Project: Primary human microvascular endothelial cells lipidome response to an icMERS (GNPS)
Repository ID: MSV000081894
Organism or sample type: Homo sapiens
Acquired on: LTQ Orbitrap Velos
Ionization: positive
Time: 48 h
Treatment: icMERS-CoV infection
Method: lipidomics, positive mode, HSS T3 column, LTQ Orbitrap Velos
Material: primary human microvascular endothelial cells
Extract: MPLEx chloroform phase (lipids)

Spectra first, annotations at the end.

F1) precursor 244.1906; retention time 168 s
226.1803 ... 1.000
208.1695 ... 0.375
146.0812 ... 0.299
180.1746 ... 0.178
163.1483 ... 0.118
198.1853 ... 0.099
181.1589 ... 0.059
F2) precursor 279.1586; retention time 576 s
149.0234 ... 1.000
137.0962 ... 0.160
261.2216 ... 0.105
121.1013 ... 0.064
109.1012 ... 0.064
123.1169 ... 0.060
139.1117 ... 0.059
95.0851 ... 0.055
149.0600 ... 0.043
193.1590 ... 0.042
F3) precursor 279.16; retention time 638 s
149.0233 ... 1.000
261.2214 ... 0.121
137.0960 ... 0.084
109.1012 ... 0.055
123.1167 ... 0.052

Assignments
F1 (244.1906): [M+H]+ of C13H25NO3. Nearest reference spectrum N-Undecanoylglycine, C(CCCC)CCCCCC(=O)NCC(=O)O; the fit is partial, so an isomer is as likely. Chain isomers are possible.
Peak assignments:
- 226.1803: C13H24NO2+ (loss of H2O)
- 198.1853: C12H24NO+ (loss of CH2O2)
- 181.1589: C12H21O+ (loss of CH5NO2)
- 180.1746: C12H22N+ (loss of CH2O2 + H2O)
- 163.1483: C12H19+ (loss of CH7NO3)
F2 (279.1586): Level 3: C16H22O4 | [M+H]+ | Dibutyl phthalate or isomer | O(CCCC)C(=O)c1ccccc1C(=O)OCCCC.
Peak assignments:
- 149.0234: C8H5O3+
- 137.0962: C9H13O+
- 123.1169: C9H15+
- 121.1013: C9H13+
- 109.1012: C8H13+
- 95.0851: C7H11+
F3 (279.1600): Level 3: C16H22O4 | [M+H]+ | Dibutyl phthalate or isomer | CCCCOC(=O)c1ccccc1C(=O)OCCCC.
Peak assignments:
- 149.0233: C8H5O3+
- 137.0960: C9H13O+
- 123.1167: C9H15+
- 109.1012: C8H13+
